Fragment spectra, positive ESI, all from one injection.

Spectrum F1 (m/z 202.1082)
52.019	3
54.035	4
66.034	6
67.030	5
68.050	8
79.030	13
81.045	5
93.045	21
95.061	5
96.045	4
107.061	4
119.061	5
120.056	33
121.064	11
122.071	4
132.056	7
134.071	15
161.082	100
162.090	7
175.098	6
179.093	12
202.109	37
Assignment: Composition C10H12N5+; not identified further. Elutes at 23.1 min.
Assigned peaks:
  66.034 C4H4N+
  67.030 C3H3N2+
  68.050 C4H6N+
  79.030 C4H3N2+
  81.045 C4H5N2+
  93.045 C5H5N2+
  95.061 C5H7N2+
  107.061 C6H7N2+ loss of C4H5N3
  119.061 C7H7N2+ loss of C3H5N3
  120.056 C6H6N3+ loss of C4H6N2
  121.064 C6H7N3+•
  132.056 C7H6N3+ loss of C3H6N2
  134.071 C7H8N3+ loss of C3H4N2
  161.082 C8H9N4+ loss of C2H3N
  175.098 C9H11N4+ loss of HCN
  202.109 precursor

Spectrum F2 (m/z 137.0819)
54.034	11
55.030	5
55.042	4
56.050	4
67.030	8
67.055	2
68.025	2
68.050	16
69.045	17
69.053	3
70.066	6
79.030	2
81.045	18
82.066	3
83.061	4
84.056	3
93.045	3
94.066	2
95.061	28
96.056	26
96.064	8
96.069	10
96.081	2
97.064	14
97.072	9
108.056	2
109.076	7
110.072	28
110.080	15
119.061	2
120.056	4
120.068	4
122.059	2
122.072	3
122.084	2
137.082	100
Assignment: Composition C6H9N4+; not identified further. Elutes at 23.1 min.
Assigned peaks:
  54.034 C3H4N+ loss of C3H5N3
  55.030 C2H3N2+ loss of C4H6N2
  56.050 C3H6N+ loss of C3H3N3
  67.030 C3H3N2+ loss of C3H6N2
  68.050 C4H6N+ loss of C2H3N3
  69.045 C3H5N2+ loss of C3H4N2
  70.066 C4H8N+ loss of C2HN3
  79.030 C4H3N2+ loss of C2H6N2
  81.045 C4H5N2+ loss of C2H4N2
  82.066 C5H8N+ loss of CHN3
  83.061 C4H7N2+ loss of C2H2N2
  84.056 C3H6N3+ loss of C3H3N
  93.045 C5H5N2+ loss of CH4N2
  95.061 C5H7N2+ loss of CH2N2
  96.056 C4H6N3+ loss of C2H3N
  108.056 C5H6N3+ loss of CH3N
  110.072 C5H8N3+ loss of HCN
  120.056 C6H6N3+ loss of NH3
  137.082 precursor

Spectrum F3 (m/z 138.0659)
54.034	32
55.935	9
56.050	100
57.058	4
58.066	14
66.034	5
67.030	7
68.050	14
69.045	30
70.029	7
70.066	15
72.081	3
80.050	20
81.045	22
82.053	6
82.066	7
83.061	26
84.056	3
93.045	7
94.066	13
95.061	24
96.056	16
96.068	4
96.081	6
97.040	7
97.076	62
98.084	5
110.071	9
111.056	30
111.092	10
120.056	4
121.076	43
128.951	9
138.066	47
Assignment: Composition C6H8N3O+; not identified further. Elutes at 23.1 min.
Assigned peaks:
  54.034 C3H4N+ loss of C3H4N2O
  56.050 C3H6N+ loss of C3H2N2O
  66.034 C4H4N+ loss of C2H4N2O
  67.030 C3H3N2+ loss of C3H5NO
  68.050 C4H6N+ loss of C2H2N2O
  69.045 C3H5N2+ loss of C3H3NO
  70.029 C3H4NO+ loss of C3H4N2
  70.066 C4H8N+ loss of C2N2O
  80.050 C5H6N+ loss of CH2N2O
  81.045 C4H5N2+ loss of C2H3NO
  82.066 C5H8N+ loss of CN2O
  83.061 C4H7N2+ loss of C2HNO
  93.045 C5H5N2+ loss of CH3NO
  95.061 C5H7N2+ loss of HNCO
  96.056 C4H6N3+ loss of C2H2O
  97.040 C4H5N2O+ loss of C2H3N
  110.071 C5H8N3+ loss of CO
  111.056 C5H7N2O+ loss of HCN
  138.066 precursor

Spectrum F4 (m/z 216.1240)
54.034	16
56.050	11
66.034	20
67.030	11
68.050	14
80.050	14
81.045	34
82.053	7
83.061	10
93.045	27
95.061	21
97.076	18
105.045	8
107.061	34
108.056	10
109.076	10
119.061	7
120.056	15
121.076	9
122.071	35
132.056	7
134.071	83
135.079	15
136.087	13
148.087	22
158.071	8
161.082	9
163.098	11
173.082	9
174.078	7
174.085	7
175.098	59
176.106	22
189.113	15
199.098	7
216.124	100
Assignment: Composition C11H14N5+; not identified further. Elutes at 23.1 min.
Assigned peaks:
  54.034 C3H4N+
  56.050 C3H6N+
  66.034 C4H4N+
  67.030 C3H3N2+
  68.050 C4H6N+
  80.050 C5H6N+
  81.045 C4H5N2+
  83.061 C4H7N2+
  93.045 C5H5N2+
  95.061 C5H7N2+
  97.076 C5H9N2+
  105.045 C6H5N2+
  107.061 C6H7N2+
  108.056 C5H6N3+
  109.076 C6H9N2+
  119.061 C7H7N2+ loss of C4H7N3
  120.056 C6H6N3+ loss of C5H8N2
  121.076 C7H9N2+ loss of C4H5N3
  122.071 C6H8N3+ loss of C5H6N2
  132.056 C7H6N3+ loss of C4H8N2
  134.071 C7H8N3+ loss of C4H6N2
  135.079 C7H9N3+•
  136.087 C7H10N3+ loss of C4H4N2
  148.087 C8H10N3+ loss of C3H4N2
  158.071 C9H8N3+ loss of C2H6N2
  161.082 C8H9N4+ loss of C3H5N
  163.098 C8H11N4+ loss of C3H3N
  173.082 C9H9N4+ loss of C2H5N
  174.078 C8H8N5+ loss of C3H6
  175.098 C9H11N4+ loss of C2H3N
  176.106 C9H12N4+•
  189.113 C10H13N4+ loss of HCN
  199.098 C11H11N4+ loss of NH3
  216.124 precursor

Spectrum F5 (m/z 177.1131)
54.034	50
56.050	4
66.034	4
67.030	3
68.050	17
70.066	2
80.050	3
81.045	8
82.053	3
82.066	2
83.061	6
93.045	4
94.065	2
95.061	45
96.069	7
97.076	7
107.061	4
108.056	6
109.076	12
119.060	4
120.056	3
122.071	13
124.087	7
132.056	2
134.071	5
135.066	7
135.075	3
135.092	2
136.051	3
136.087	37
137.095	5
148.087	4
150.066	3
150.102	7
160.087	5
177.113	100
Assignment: Composition C9H13N4+; not identified further. Elutes at 23.1 min.
Assigned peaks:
  54.034 C3H4N+
  56.050 C3H6N+
  66.034 C4H4N+
  67.030 C3H3N2+
  68.050 C4H6N+
  70.066 C4H8N+
  80.050 C5H6N+ loss of C4H7N3
  81.045 C4H5N2+ loss of C5H8N2
  82.066 C5H8N+ loss of C4H5N3
  83.061 C4H7N2+ loss of C5H6N2
  93.045 C5H5N2+ loss of C4H8N2
  94.065 C6H8N+ loss of C3H5N3
  95.061 C5H7N2+ loss of C4H6N2
  97.076 C5H9N2+ loss of C4H4N2
  107.061 C6H7N2+ loss of C3H6N2
  108.056 C5H6N3+ loss of C4H7N
  109.076 C6H9N2+ loss of C3H4N2
  119.060 C7H7N2+ loss of C2H6N2
  120.056 C6H6N3+ loss of C3H7N
  122.071 C6H8N3+ loss of C3H5N
  124.087 C6H10N3+ loss of C3H3N
  132.056 C7H6N3+ loss of C2H7N
  134.071 C7H8N3+ loss of C2H5N
  135.066 C6H7N4+ loss of C3H6
  136.087 C7H10N3+ loss of C2H3N
  148.087 C8H10N3+ loss of CH3N
  150.102 C8H12N3+ loss of HCN
  160.087 C9H10N3+ loss of NH3
  177.113 precursor

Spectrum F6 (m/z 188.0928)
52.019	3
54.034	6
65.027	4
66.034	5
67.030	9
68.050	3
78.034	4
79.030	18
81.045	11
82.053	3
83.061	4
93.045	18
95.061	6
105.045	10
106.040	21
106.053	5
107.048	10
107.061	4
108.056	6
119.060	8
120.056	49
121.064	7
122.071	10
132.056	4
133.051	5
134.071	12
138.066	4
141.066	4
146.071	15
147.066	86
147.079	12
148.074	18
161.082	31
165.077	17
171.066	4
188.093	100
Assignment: Composition C9H10N5+; not identified further. Elutes at 23.1 min.
Assigned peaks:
  54.034 C3H4N+
  66.034 C4H4N+
  67.030 C3H3N2+
  78.034 C5H4N+
  79.030 C4H3N2+
  81.045 C4H5N2+
  83.061 C4H7N2+
  93.045 C5H5N2+ loss of C4H5N3
  95.061 C5H7N2+ loss of C4H3N3
  105.045 C6H5N2+ loss of C3H5N3
  106.040 C5H4N3+ loss of C4H6N2
  107.048 C5H5N3+•
  107.061 C6H7N2+ loss of C3H3N3
  108.056 C5H6N3+ loss of C4H4N2
  119.060 C7H7N2+ loss of C2H3N3
  120.056 C6H6N3+ loss of C3H4N2
  122.071 C6H8N3+ loss of C3H2N2
  132.056 C7H6N3+ loss of C2H4N2
  133.051 C6H5N4+ loss of C3H5N
  134.071 C7H8N3+ loss of C2H2N2
  146.071 C8H8N3+ loss of CH2N2
  147.066 C7H7N4+ loss of C2H3N
  147.079 C8H9N3+•
  148.074 C7H8N4+•
  161.082 C8H9N4+ loss of HCN
  171.066 C9H7N4+ loss of NH3
  188.093 precursor

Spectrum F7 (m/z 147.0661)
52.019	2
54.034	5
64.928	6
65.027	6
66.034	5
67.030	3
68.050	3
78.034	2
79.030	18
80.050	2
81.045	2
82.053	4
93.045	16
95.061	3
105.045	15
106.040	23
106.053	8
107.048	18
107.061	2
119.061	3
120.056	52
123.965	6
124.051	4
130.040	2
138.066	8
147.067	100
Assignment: Composition C7H7N4+; not identified further. Elutes at 23.1 min.
Assigned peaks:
  54.034 C3H4N+ loss of C4H3N3
  65.027 C4H3N+•
  66.034 C4H4N+ loss of C3H3N3
  67.030 C3H3N2+ loss of C4H4N2
  78.034 C5H4N+ loss of C2H3N3
  79.030 C4H3N2+ loss of C3H4N2
  80.050 C5H6N+ loss of C2HN3
  93.045 C5H5N2+ loss of C2H2N2
  105.045 C6H5N2+ loss of CH2N2
  106.040 C5H4N3+ loss of C2H3N
  106.053 C6H6N2+•
  107.048 C5H5N3+•
  107.061 C6H7N2+ loss of CN2
  120.056 C6H6N3+ loss of HCN
  130.040 C7H4N3+ loss of NH3
  147.067 precursor

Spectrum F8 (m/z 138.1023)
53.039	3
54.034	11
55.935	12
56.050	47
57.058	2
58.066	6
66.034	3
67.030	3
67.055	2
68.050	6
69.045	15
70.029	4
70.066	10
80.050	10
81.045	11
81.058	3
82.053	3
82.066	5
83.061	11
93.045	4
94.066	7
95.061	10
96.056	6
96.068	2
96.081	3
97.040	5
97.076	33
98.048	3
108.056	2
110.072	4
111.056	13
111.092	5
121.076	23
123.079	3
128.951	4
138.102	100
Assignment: Composition C7H12N3+; not identified further. Elutes at 23.1 min.
Assigned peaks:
  53.039 C4H5+ loss of C3H7N3
  54.034 C3H4N+ loss of C4H8N2
  56.050 C3H6N+ loss of C4H6N2
  58.066 C3H8N+ loss of C4H4N2
  66.034 C4H4N+ loss of C3H8N2
  67.030 C3H3N2+ loss of C4H9N
  67.055 C5H7+ loss of C2H5N3
  68.050 C4H6N+ loss of C3H6N2
  69.045 C3H5N2+ loss of C4H7N
  70.066 C4H8N+ loss of C3H4N2
  80.050 C5H6N+ loss of C2H6N2
  81.045 C4H5N2+ loss of C3H7N
  82.066 C5H8N+ loss of C2H4N2
  83.061 C4H7N2+ loss of C3H5N
  93.045 C5H5N2+ loss of C2H7N
  94.066 C6H8N+ loss of CH4N2
  95.061 C5H7N2+ loss of C2H5N
  96.056 C4H6N3+ loss of C3H6
  96.081 C6H10N+ loss of CH2N2
  97.076 C5H9N2+ loss of C2H3N
  110.072 C5H8N3+ loss of C2H4
  111.092 C6H11N2+ loss of HCN
  121.076 C7H9N2+ loss of NH3
  138.102 precursor

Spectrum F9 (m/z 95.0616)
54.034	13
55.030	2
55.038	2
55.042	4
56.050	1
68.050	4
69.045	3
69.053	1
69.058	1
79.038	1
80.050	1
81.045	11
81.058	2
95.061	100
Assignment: Composition C5H7N2+; not identified further. Elutes at 23.1 min.
Assigned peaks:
  54.034 C3H4N+ loss of C2H3N
  55.030 C2H3N2+ loss of C3H4
  56.050 C3H6N+ loss of C2HN
  68.050 C4H6N+ loss of HCN
  69.045 C3H5N2+ loss of C2H2
  81.045 C4H5N2+ loss of CH2
  95.061 precursor

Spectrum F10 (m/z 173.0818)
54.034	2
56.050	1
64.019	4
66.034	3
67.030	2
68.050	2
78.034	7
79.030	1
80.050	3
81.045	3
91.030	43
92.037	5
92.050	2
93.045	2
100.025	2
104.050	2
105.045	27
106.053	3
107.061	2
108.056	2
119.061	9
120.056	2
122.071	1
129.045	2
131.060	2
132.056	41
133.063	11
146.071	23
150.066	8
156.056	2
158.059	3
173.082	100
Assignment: Composition C9H9N4+; not identified further. Elutes at 23.1 min.
Assigned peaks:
  54.034 C3H4N+
  64.019 C4H2N+
  66.034 C4H4N+
  67.030 C3H3N2+
  68.050 C4H6N+
  78.034 C5H4N+ loss of C4H5N3
  80.050 C5H6N+ loss of C4H3N3
  81.045 C4H5N2+ loss of C5H4N2
  91.030 C5H3N2+ loss of C4H6N2
  92.037 C5H4N2+•
  92.050 C6H6N+ loss of C3H3N3
  93.045 C5H5N2+ loss of C4H4N2
  105.045 C6H5N2+ loss of C3H4N2
  107.061 C6H7N2+ loss of C3H2N2
  108.056 C5H6N3+ loss of C4H3N
  119.061 C7H7N2+ loss of C2H2N2
  120.056 C6H6N3+ loss of C3H3N
  129.045 C8H5N2+ loss of CH4N2
  131.060 C8H7N2+ loss of CH2N2
  132.056 C7H6N3+ loss of C2H3N
  133.063 C7H7N3+•
  146.071 C8H8N3+ loss of HCN
  156.056 C9H6N3+ loss of NH3
  173.082 precursor

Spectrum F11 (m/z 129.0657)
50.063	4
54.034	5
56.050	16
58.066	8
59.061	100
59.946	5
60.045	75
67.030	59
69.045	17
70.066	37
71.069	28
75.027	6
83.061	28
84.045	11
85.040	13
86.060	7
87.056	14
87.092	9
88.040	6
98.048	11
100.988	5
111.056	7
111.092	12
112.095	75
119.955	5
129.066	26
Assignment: Composition C5H9N2O2+; not identified further. Elutes at 23.1 min.
Assigned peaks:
  54.034 C3H4N+ loss of C2H5NO2
  56.050 C3H6N+ loss of C2H3NO2
  58.066 C3H8N+ loss of C2HNO2
  59.061 C2H7N2+ loss of C3H2O2
  60.045 C2H6NO+ loss of C3H3NO
  67.030 C3H3N2+ loss of C2H6O2
  69.045 C3H5N2+ loss of C2H4O2
  70.066 C4H8N+ loss of CHNO2
  83.061 C4H7N2+ loss of CH2O2
  84.045 C4H6NO+ loss of CH3NO
  85.040 C3H5N2O+ loss of C2H4O
  86.060 C4H8NO+ loss of HNCO
  87.056 C3H7N2O+ loss of C2H2O
  88.040 C3H6NO2+ loss of C2H3N
  111.056 C5H7N2O+ loss of H2O
  129.066 precursor

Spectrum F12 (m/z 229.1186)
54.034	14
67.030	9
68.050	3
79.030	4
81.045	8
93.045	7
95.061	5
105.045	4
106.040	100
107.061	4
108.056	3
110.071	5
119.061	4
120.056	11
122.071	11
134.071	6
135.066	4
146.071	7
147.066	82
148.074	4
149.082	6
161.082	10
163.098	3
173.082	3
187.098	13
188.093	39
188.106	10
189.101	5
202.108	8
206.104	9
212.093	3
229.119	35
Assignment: Composition C11H13N6+; not identified further. This ion alone may not settle the call. Elutes at 23.1 min.
Assigned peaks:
  54.034 C3H4N+
  67.030 C3H3N2+
  79.030 C4H3N2+
  81.045 C4H5N2+
  93.045 C5H5N2+
  95.061 C5H7N2+
  106.040 C5H4N3+
  107.061 C6H7N2+
  110.071 C5H8N3+
  120.056 C6H6N3+
  122.071 C6H8N3+
  134.071 C7H8N3+ loss of C4H5N3
  146.071 C8H8N3+ loss of C3H5N3
  147.066 C7H7N4+ loss of C4H6N2
  149.082 C7H9N4+ loss of C4H4N2
  161.082 C8H9N4+ loss of C3H4N2
  187.098 C10H11N4+ loss of CH2N2
  188.093 C9H10N5+ loss of C2H3N
  202.108 C10H12N5+ loss of HCN
  229.119 precursor

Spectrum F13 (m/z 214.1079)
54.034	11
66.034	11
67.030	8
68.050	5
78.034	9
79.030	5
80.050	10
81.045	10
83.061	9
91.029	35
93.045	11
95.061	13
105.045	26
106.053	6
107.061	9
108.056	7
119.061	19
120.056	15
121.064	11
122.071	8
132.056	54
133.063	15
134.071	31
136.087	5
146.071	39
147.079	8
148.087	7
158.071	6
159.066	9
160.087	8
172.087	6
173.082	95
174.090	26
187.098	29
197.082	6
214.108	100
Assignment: Composition C11H12N5+; not identified further. Elutes at 23.1 min.
Assigned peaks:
  54.034 C3H4N+
  66.034 C4H4N+
  67.030 C3H3N2+
  68.050 C4H6N+
  78.034 C5H4N+
  79.030 C4H3N2+
  80.050 C5H6N+
  81.045 C4H5N2+
  83.061 C4H7N2+
  91.029 C5H3N2+
  93.045 C5H5N2+
  95.061 C5H7N2+
  105.045 C6H5N2+
  107.061 C6H7N2+
  108.056 C5H6N3+
  119.061 C7H7N2+ loss of C4H5N3
  120.056 C6H6N3+ loss of C5H6N2
  121.064 C6H7N3+•
  122.071 C6H8N3+ loss of C5H4N2
  132.056 C7H6N3+ loss of C4H6N2
  133.063 C7H7N3+•
  134.071 C7H8N3+ loss of C4H4N2
  136.087 C7H10N3+ loss of C4H2N2
  146.071 C8H8N3+ loss of C3H4N2
  148.087 C8H10N3+ loss of C3H2N2
  158.071 C9H8N3+ loss of C2H4N2
  159.066 C8H7N4+ loss of C3H5N
  160.087 C9H10N3+ loss of C2H2N2
  172.087 C10H10N3+ loss of CH2N2
  173.082 C9H9N4+ loss of C2H3N
  174.090 C9H10N4+•
  187.098 C10H11N4+ loss of HCN
  197.082 C11H9N4+ loss of NH3
  214.108 precursor

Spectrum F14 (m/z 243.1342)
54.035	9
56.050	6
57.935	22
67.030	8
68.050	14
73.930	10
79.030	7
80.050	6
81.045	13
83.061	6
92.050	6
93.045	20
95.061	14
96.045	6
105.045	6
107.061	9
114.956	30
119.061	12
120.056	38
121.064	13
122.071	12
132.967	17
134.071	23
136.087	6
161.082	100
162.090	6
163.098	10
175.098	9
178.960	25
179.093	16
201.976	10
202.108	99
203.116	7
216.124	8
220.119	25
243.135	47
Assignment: Composition C12H15N6+; not identified further. This ion alone may not settle the call. Elutes at 23.1 min.
Assigned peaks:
  54.035 C3H4N+
  56.050 C3H6N+
  67.030 C3H3N2+
  68.050 C4H6N+
  79.030 C4H3N2+
  80.050 C5H6N+
  81.045 C4H5N2+
  83.061 C4H7N2+
  92.050 C6H6N+
  93.045 C5H5N2+
  95.061 C5H7N2+
  105.045 C6H5N2+
  107.061 C6H7N2+
  119.061 C7H7N2+
  120.056 C6H6N3+
  121.064 C6H7N3+•
  122.071 C6H8N3+
  134.071 C7H8N3+
  136.087 C7H10N3+
  161.082 C8H9N4+ loss of C4H6N2
  163.098 C8H11N4+ loss of C4H4N2
  175.098 C9H11N4+ loss of C3H4N2
  202.108 C10H12N5+ loss of C2H3N
  216.124 C11H14N5+ loss of HCN
  243.135 precursor

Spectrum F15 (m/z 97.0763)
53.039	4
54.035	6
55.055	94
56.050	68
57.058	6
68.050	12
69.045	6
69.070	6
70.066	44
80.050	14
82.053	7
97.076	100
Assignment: Composition C5H9N2+; not identified further. Elutes at 23.1 min.
Assigned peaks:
  54.035 C3H4N+ loss of C2H5N
  55.055 C4H7+ loss of CH2N2
  56.050 C3H6N+ loss of C2H3N
  68.050 C4H6N+ loss of CH3N
  69.045 C3H5N2+ loss of C2H4
  70.066 C4H8N+ loss of HCN
  80.050 C5H6N+ loss of NH3
  97.076 precursor

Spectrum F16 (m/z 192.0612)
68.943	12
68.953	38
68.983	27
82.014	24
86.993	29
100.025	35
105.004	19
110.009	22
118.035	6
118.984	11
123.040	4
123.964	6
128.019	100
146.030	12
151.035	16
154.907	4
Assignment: No annotation. Elutes at 23.2 min.

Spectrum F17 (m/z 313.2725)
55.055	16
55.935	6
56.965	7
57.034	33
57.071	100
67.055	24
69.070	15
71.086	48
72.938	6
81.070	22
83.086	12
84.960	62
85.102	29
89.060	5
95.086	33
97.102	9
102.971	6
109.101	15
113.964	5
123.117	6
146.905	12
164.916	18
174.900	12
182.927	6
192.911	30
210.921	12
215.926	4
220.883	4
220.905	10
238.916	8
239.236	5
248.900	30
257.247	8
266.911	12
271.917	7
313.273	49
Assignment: Composition C19H37O3+; not identified further. Elutes at 23.2 min.
Assigned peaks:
  55.055 C4H7+
  57.034 C3H5O+
  57.071 C4H9+
  67.055 C5H7+
  69.070 C5H9+
  71.086 C5H11+
  81.070 C6H9+
  83.086 C6H11+
  85.102 C6H13+
  95.086 C7H11+
  97.102 C7H13+
  109.101 C8H13+
  123.117 C9H15+
  257.247 C16H33O2+ loss of C3H4O
  313.273 precursor

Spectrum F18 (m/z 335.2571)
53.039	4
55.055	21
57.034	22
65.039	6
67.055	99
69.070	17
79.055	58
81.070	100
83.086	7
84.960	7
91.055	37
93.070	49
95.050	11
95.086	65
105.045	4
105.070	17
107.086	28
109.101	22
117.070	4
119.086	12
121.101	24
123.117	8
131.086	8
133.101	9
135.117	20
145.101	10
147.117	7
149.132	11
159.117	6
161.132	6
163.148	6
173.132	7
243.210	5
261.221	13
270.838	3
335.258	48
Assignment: Composition C21H35O3+; not identified further. Elutes at 23.2 min.
Assigned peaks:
  55.055 C4H7+
  57.034 C3H5O+
  65.039 C5H5+
  67.055 C5H7+
  69.070 C5H9+
  79.055 C6H7+
  81.070 C6H9+
  83.086 C6H11+
  91.055 C7H7+
  93.070 C7H9+
  95.050 C6H7O+
  95.086 C7H11+
  105.070 C8H9+
  107.086 C8H11+
  109.101 C8H13+
  117.070 C9H9+
  119.086 C9H11+
  121.101 C9H13+
  123.117 C9H15+
  131.086 C10H11+
  133.101 C10H13+
  135.117 C10H15+
  145.101 C11H13+
  147.117 C11H15+
  149.132 C11H17+
  159.117 C12H15+
  161.132 C12H17+
  163.148 C12H19+
  173.132 C13H17+
  243.210 C18H27+ loss of C3H8O3
  335.258 precursor

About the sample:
Source: Arabidopsis thaliana
MS platform: Q Exactive
Setting: ambient light
Time: 0 h after wounding
Genotype: wild type (Col)
Extract: methanol-water (1:1)
Material: leaves
Method: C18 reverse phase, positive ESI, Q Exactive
Treatment: wounding
Project: Athaliana WT mutant 0-6h positive mode
